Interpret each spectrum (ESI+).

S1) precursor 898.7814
93.0696:5[C7H9+] 95.0853:12[C7H11+] 95.9144:4 109.1008:10[C8H13+] 121.1012:8[C9H13+] 135.1171:7[C10H15+] 149.1331:4[C11H17+] 163.1489:4[C12H19+] 245.2301:5 250.8467:3 261.0500:4 263.2366:18[C18H31O+] 265.2530:9[C18H33O+] 339.2820:5 369.7648:4 528.2736:3 599.5028:52[C39H67O4+] 601.5187:100[C39H69O4+] 696.0315:3 835.1226:4 864.5779:4
What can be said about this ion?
triacylglycerol; TG 54:5; C57H100O6; [M+NH4]+. Only the total of carbons and double bonds is known. It comes off at 1626 s.

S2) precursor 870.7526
313.3544:2 549.4895:12[C35H65O4+] 571.5150:8 573.5186:20 575.5197:44 577.5204:13[C37H69O4+] 597.4986:32 599.5010:9 601.5531:5[C40H73O3+] 835.7433:10 853.7284:100[C55H97O6+ loss of NH3]
What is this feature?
Ion formula C55H100NO6+; adduct and structure open. Likely class: Glycerolipids. Confidence 0.95. It comes off at 1613 s.

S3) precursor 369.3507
95.0853:8[C7H11+] 97.1010:3[C7H13+] 107.0855:3[C8H11+] 109.1011:10[C8H13+] 111.1167:3[C8H15+] 119.0855:2[C9H11+] 121.1011:5[C9H13+] 123.1169:6[C9H15+] 133.1012:4[C10H13+] 135.1169:16[C10H15+] 137.1326:3[C10H17+] 147.1169:22[C11H15+] 149.1325:9[C11H17+] 151.1482:2[C11H19+] 161.1325:20[C12H17+] 163.1481:4[C12H19+] 175.1482:10[C13H19+ loss of C14H26] 177.1639:2[C13H21+ loss of C14H24] 189.1639:7[C14H21+ loss of C13H24] 193.1951:2[C14H25+ loss of C13H20] 201.1640:4[C15H21+ loss of C12H24] 203.1796:6[C15H23+ loss of C12H22] 205.1952:3[C15H25+ loss of C12H20] 215.1796:8[C16H23+ loss of C11H22] 217.1951:4[C16H25+ loss of C11H20] 219.2108:3[C16H27+ loss of C11H18] 229.1951:5[C17H25+ loss of C10H20] 233.2265:6[C17H29+ loss of C10H16] 243.2107:8[C18H27+ loss of C9H18] 245.2264:2[C18H29+ loss of C9H16] 247.2421:4[C18H31+ loss of C9H14] 257.2264:6[C19H29+ loss of C8H16] 259.2422:8[C19H31+ loss of C8H14] 273.2577:5[C20H33+ loss of C7H12] 287.2733:5[C21H35+ loss of C6H10] 369.3518:100[C27H45+ precursor]
Annotation?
Ion formula C27H45+; adduct and structure open. Confidence 1.00. It comes off at 1662 s.

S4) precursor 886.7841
90.1082:5 95.0853:10[C7H11+] 97.1006:8[C7H13+] 109.1008:10[C8H13+] 121.1011:10[C9H13+] 123.1171:7[C9H15+] 127.9350:4 137.1332:6[C10H17+] 143.1598:5 192.0184:5 194.9482:6 215.8943:5 263.2361:12[C18H31O+] 265.2506:5 269.1928:6 367.3010:5[C26H39O+] 400.0184:5 491.6669:5 587.5022:42[C38H67O4+] 589.5191:100[C38H69O4+] 599.5040:22[C39H67O4+] 601.5172:40[C39H69O4+] 622.9802:5 654.5728:5 851.9600:5 868.6131:10
What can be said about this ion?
Level 3: TG 53:4 | C56H100O6 | [M+NH4]+. Sum composition; the individual chains are not resolved. It comes off at 1639 s.

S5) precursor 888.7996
93.0697:4 95.0853:27[C7H11+] 97.1007:14[C7H13+] 109.1009:18[C8H13+] 111.1167:5[C8H15+] 121.1010:15[C9H13+] 123.1164:7[C9H15+] 125.0965:3 135.1167:14[C10H15+] 137.1322:8[C10H17+] 144.1387:3 149.1332:6[C11H17+] 151.1483:4 160.0332:4 169.9706:3 175.1461:4 179.7910:3 221.0676:3 263.2373:8[C18H31O+] 265.2526:19[C18H33O+] 327.2891:5[C20H39O3+] 407.3153:3 459.8519:3 470.1361:3 484.3660:3 505.8582:3 575.5038:5[C37H67O4+] 589.5190:100[C38H69O4+] 591.5342:55[C38H71O4+] 601.5181:50[C39H69O4+] 603.5349:32[C39H71O4+] 612.2281:3 615.5427:5 689.3427:3
What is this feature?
Lipid: TG 53:3 (C56H102O6, [M+NH4]+). It comes off at 1665 s.

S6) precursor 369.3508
95.0853:5[C7H11+] 97.1010:2[C7H13+] 107.0854:2[C8H11+] 109.1011:7[C8H13+] 111.1168:2[C8H15+] 121.1012:3[C9H13+] 123.1169:4[C9H15+] 133.1013:3[C10H13+] 135.1170:12[C10H15+] 137.1326:2[C10H17+] 147.1170:15[C11H15+] 149.1326:6[C11H17+] 161.1326:16[C12H17+] 163.1482:3[C12H19+] 175.1482:7[C13H19+ loss of C14H26] 177.1639:2[C13H21+ loss of C14H24] 179.1796:2[C13H23+ loss of C14H22] 189.1639:5[C14H21+ loss of C13H24] 193.1952:2[C14H25+ loss of C13H20] 201.1640:3[C15H21+ loss of C12H24] 203.1796:5[C15H23+ loss of C12H22] 205.1953:2[C15H25+ loss of C12H20] 215.1797:6[C16H23+ loss of C11H22] 217.1953:2[C16H25+ loss of C11H20] 219.2109:3[C16H27+ loss of C11H18] 229.1952:3[C17H25+ loss of C10H20] 233.2265:5[C17H29+ loss of C10H16] 243.2108:6[C18H27+ loss of C9H18] 245.2265:2[C18H29+ loss of C9H16] 247.2423:3[C18H31+ loss of C9H14] 257.2265:5[C19H29+ loss of C8H16] 259.2423:6[C19H31+ loss of C8H14] 261.2580:2[C19H33+ loss of C8H12] 273.2577:4[C20H33+ loss of C7H12] 287.2734:5[C21H35+ loss of C6H10] 369.3519:100[C27H45+ precursor]
Best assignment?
Ion formula C27H45+; adduct and structure open. Likely class: Steroids and steroid derivatives. Confidence 1.00. It comes off at 1651 s.

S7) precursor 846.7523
91.0541:3 93.0694:5[C7H9+] 95.0852:26[C7H11+] 97.1008:7[C7H13+] 107.0852:4 109.1009:18[C8H13+] 111.1164:3 119.0855:3 121.1010:14[C9H13+] 123.1168:12[C9H15+] 133.1009:4 135.1167:10[C10H15+] 137.1325:8[C10H17+] 147.1161:3 149.1323:7[C11H17+] 151.1477:3 161.1322:3 163.1478:3 219.2101:3 237.2206:5[C16H29O+] 239.2370:13[C16H31O+] 245.2268:3 261.2212:10[C18H29O+] 263.2365:7[C18H31O+] 265.2529:6[C18H33O+] 313.2731:13[C19H37O3+] 337.2765:3 339.2913:3 547.4719:30[C35H63O4+] 549.4868:59[C35H65O4+] 551.5033:46[C35H67O4+] 573.4871:100[C37H65O4+] 575.5029:40[C37H67O4+] 577.5185:9[C37H69O4+] 601.5176:21[C39H69O4+] 603.5311:4
What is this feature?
triacylglycerol; TG 50:3; C53H96O6; [M+NH4]+. Sum composition; the individual chains are not resolved. It comes off at 1632 s.

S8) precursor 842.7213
91.0540:22[C7H7+] 93.0696:28[C7H9+] 95.0853:70[C7H11+] 97.1009:19[C7H13+] 105.0698:18[C8H9+] 107.0854:24[C8H11+] 109.1011:54[C8H13+] 119.0855:29[C9H11+] 121.1011:55[C9H13+] 123.1168:33[C9H15+] 133.1013:31[C10H13+] 135.1169:40[C10H15+] 147.1168:23[C11H15+] 149.1326:24[C11H17+] 161.1324:29[C12H17+] 163.1483:23[C12H19+] 175.1482:17[C13H19+] 203.1796:24[C15H23+] 263.2374:23[C18H31O+] 265.2528:22[C18H33O+] 285.2425:22[C17H33O3+] 311.2581:16[C19H35O3+] 337.2740:31[C21H37O3+] 339.2895:42[C21H39O3+] 521.4565:95[C33H61O4+] 543.4407:58[C35H59O4+] 545.4563:100[C35H61O4+] 547.4724:76[C35H63O4+] 549.4877:47[C35H65O4+] 569.4563:31[C37H61O4+] 571.4724:27[C37H63O4+] 573.4876:21[C37H65O4+] 575.5024:22[C37H67O4+] 597.4875:43[C39H65O4+] 599.5032:36[C39H67O4+] 601.5190:70[C39H69O4+]
Annotation?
triacylglycerol; TG 50:5; C53H92O6; [M+NH4]+. It comes off at 1581 s.

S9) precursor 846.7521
92.8879:5 95.0852:23[C7H11+] 101.1017:4 109.1007:13[C8H13+] 121.1006:7[C9H13+] 123.1169:15[C9H15+] 135.1162:7[C10H15+] 153.9658:5 163.1462:6 190.2427:5 205.0847:5 209.8493:5 219.2078:6 263.2377:21[C18H31O+] 265.2504:7 290.9156:5 361.8297:6 440.3160:6[C28H42NO3+] 484.2062:6 514.0189:6 521.8503:6 547.4717:72[C35H63O4+] 549.4870:100[C35H65O4+] 573.4878:38[C37H65O4+] 575.5038:40[C37H67O4+] 601.5187:60[C39H69O4+] 612.8445:5 759.4119:5
Identity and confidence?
triacylglycerol; TG 50:3; C53H96O6; [M+NH4]+. It comes off at 1622 s.

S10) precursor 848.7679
95.0854:13[C7H11+] 97.1010:5[C7H13+] 109.1012:10[C8H13+] 111.1170:3 121.1010:8[C9H13+] 123.1168:6[C9H15+] 135.1169:9[C10H15+] 137.1323:3 149.1324:4[C11H17+] 151.1481:3 163.1474:3 211.2057:4[C14H27O+] 237.2218:6[C16H29O+] 239.2368:3 247.2427:4[C18H31+] 265.2525:14[C18H33O+] 339.2873:3 549.4876:100[C35H65O4+] 575.5035:41[C37H67O4+] 577.5186:35[C37H69O4+] 603.5349:29[C39H71O4+]
What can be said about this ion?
Lipid: TG 50:2 (C53H98O6, [M+NH4]+). It comes off at 1648 s.

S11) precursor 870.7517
95.0856:14[C7H11+] 100.8548:9 115.0711:10 116.1322:10 179.9949:10 197.1942:9 229.1451:9 272.1696:8 319.7752:11 340.3770:9 429.5113:11 446.4232:10 447.8750:10 532.6500:10 573.4890:100[C37H65O4+] 599.5032:46[C39H67O4+] 775.7484:9 789.6107:10
Best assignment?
Level 3: TG 52:5 | C55H96O6 | [M+NH4]+. Sum composition; the individual chains are not resolved. It comes off at 1595 s.

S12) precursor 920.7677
91.0540:59[C7H7+] 93.0696:56[C7H9+] 95.0853:100[C7H11+] 105.0697:51[C8H9+] 107.0855:40[C8H11+] 109.1011:62[C8H13+] 117.0698:35[C9H9+] 119.0855:56[C9H11+] 121.1011:71[C9H13+] 123.1169:32[C9H15+] 131.0855:56[C10H11+] 133.1012:56[C10H13+] 135.1169:52[C10H15+] 145.1012:41[C11H13+] 147.1169:37[C11H15+] 149.1325:33[C11H17+] 159.1169:27[C12H15+] 161.1324:29[C12H17+] 163.1482:24[C12H19+] 173.1326:21[C13H17+] 175.1481:28[C13H19+] 201.1640:34[C15H21+] 203.1796:45[C15H23+] 263.2372:32[C18H31O+] 265.2526:24[C18H33O+] 317.2089:28 337.2740:68[C21H37O3+] 338.2775:23 339.2892:48[C21H39O3+] 599.5034:77[C39H67O4+] 600.5073:68 601.5191:69[C39H69O4+] 602.5223:61 623.5035:32[C41H67O4+] 624.5065:32 903.7444:23[C59H99O6+ loss of NH3]
Annotation?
triacylglycerol; TG 56:8; C59H98O6; [M+NH4]+. It comes off at 1599 s.

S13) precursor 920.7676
293.2372:3 311.2235:5 313.2723:5[C19H37O3+] 573.5965:3 575.5050:100[C37H67O4+] 577.4622:3 599.5003:19 601.4911:3 623.4983:13 647.4980:18 885.7357:3 903.7201:43
What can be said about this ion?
Ion C59H102NO6+, likely [M+NH4]+ of C59H98O6; structure open. Confidence 0.90. It comes off at 1612 s.

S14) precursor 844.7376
93.0697:10[C7H9+] 95.0853:37[C7H11+] 97.1010:10[C7H13+] 107.0854:12[C8H11+] 109.1011:24[C8H13+] 111.1166:8[C8H15+] 119.0856:6[C9H11+] 121.1011:23[C9H13+] 123.1168:18[C9H15+] 133.1011:7[C10H13+] 135.1169:21[C10H15+] 137.1326:11[C10H17+] 147.1170:7[C11H15+] 149.1324:13[C11H17+] 161.1326:8[C12H17+] 163.1484:9[C12H19+] 211.2059:9[C14H27O+] 237.2219:6[C16H29O+] 239.2362:6[C16H31O+] 243.2108:6[C18H27+] 245.2266:7[C18H29+] 261.2216:15[C18H29O+] 263.2371:17[C18H31O+] 265.2524:9[C18H33O+] 285.2423:6[C17H33O3+] 313.2735:7[C19H37O3+] 337.2741:8[C21H37O3+] 339.2895:10[C21H39O3+] 545.4564:38[C35H61O4+] 547.4722:100[C35H63O4+] 549.4876:76[C35H65O4+] 571.4726:40[C37H63O4+] 573.4880:32[C37H65O4+] 575.5034:23[C37H67O4+] 599.5036:63[C39H67O4+] 601.5192:11[C39H69O4+]
What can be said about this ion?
Level 3: TG 50:4 | C53H94O6 | [M+NH4]+. It comes off at 1604 s.

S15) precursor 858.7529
91.0544:3 95.0851:20[C7H11+] 97.1008:6[C7H13+] 109.1010:13[C8H13+] 120.8894:2 121.1010:6[C9H13+] 123.1165:9[C9H15+] 125.1308:2 133.0999:4 135.1166:5[C10H15+] 137.1325:8[C10H17+] 147.1169:5[C11H15+] 151.1490:3 161.1320:3 163.1488:3 175.1483:3 189.1627:3 202.9753:2 225.2207:6[C15H29O+] 245.2273:5[C18H29+] 263.2367:16[C18H31O+] 299.2567:3 376.3822:2 500.1103:2 559.4744:4 561.4879:100[C36H65O4+] 563.5018:6[C36H67O4+] 575.5060:4 587.5013:4 599.5029:44[C39H67O4+] 601.5250:3 774.6094:2 805.7767:2 858.7515:7[C54H100NO6+ precursor]
Identity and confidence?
[M+NH4]+ of TG 51:4, C54H96O6 (rule-based lipid annotation). It comes off at 1613 s.

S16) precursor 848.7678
95.0851:14[C7H11+] 97.1012:4 100.8504:2 107.9554:3 109.1009:9[C8H13+] 111.1166:3 115.8473:3 123.1173:5[C9H15+] 162.1600:3 189.1519:3 193.0212:3 201.1651:3 239.2372:11[C16H31O+] 263.2363:4[C18H31O+] 299.0159:3 383.0602:3 408.2598:3 477.5599:3 480.3517:3 520.2021:3 549.4843:10 551.5030:55[C35H67O4+] 575.5029:100[C37H67O4+] 577.5142:4 590.1945:3 603.5298:4 619.0728:3 782.0182:3
Annotation?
Lipid: TG 50:2 (C53H98O6, [M+NH4]+). It comes off at 1657 s.

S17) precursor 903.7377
93.0696:1 95.0853:2[C7H11+] 97.1009:1 107.0854:1 109.1011:1[C8H13+] 121.1011:1[C9H13+] 123.1168:1[C9H15+] 133.1012:1 135.1169:1[C10H15+] 137.1327:1 149.1328:1 163.1482:1 175.1481:1 247.2418:1 263.2372:2[C18H31O+] 265.2528:2[C18H33O+] 303.2295:2[C18H32NaO2+] 599.5037:12[C39H67O4+] 600.5074:4 601.5192:20[C39H69O4+] 602.5228:6 603.5322:2 621.4858:17 622.4892:5 623.5014:24 624.5041:7 625.5162:2[C39H70NaO4+] 903.7418:100[C57H100NaO6+ precursor]
Identity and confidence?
Ion C57H100NaO6+, likely [M+Na]+ of C57H100O6; structure open. Likely class: Glycerolipids. Confidence 0.93. It comes off at 1630 s.

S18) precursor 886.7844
93.0695:8[C7H9+] 95.0852:34[C7H11+] 97.1010:11[C7H13+] 107.0853:8[C8H11+] 109.1010:26[C8H13+] 111.1168:6[C8H15+] 121.1011:16[C9H13+] 123.1169:17[C9H15+] 133.1013:7[C10H13+] 135.1170:15[C10H15+] 137.1321:7[C10H17+] 147.1166:5[C11H15+] 149.1327:8[C11H17+] 161.1327:7[C12H17+] 163.1481:7[C12H19+] 175.1489:5[C13H19+] 245.2267:8[C18H29+] 253.2532:6[C17H33O+] 261.2209:10[C18H29O+] 263.2370:22[C18H31O+] 265.2523:7[C18H33O+] 280.2639:11[C18H34NO+] 327.2898:8[C20H39O3+] 337.2747:5[C21H37O3+] 392.3891:14[C26H50NO+] 587.5031:28[C38H67O4+] 588.5078:15 589.5194:100[C38H69O4+] 590.5223:54 591.5364:13[C38H71O4+] 592.5370:7 599.5031:54[C39H67O4+] 600.5071:37 601.5185:17[C39H69O4+] 602.5234:10 870.7651:10
Identity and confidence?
Level 3: TG 53:4 | C56H100O6 | [M+NH4]+. Only the total of carbons and double bonds is known. It comes off at 1646 s.

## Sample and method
Organism: Homo sapiens
Study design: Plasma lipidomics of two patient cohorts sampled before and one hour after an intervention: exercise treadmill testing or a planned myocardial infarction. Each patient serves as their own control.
Extract: modified Folch chloroform/methanol
Method: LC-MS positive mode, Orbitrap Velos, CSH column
Material: plasma
Study: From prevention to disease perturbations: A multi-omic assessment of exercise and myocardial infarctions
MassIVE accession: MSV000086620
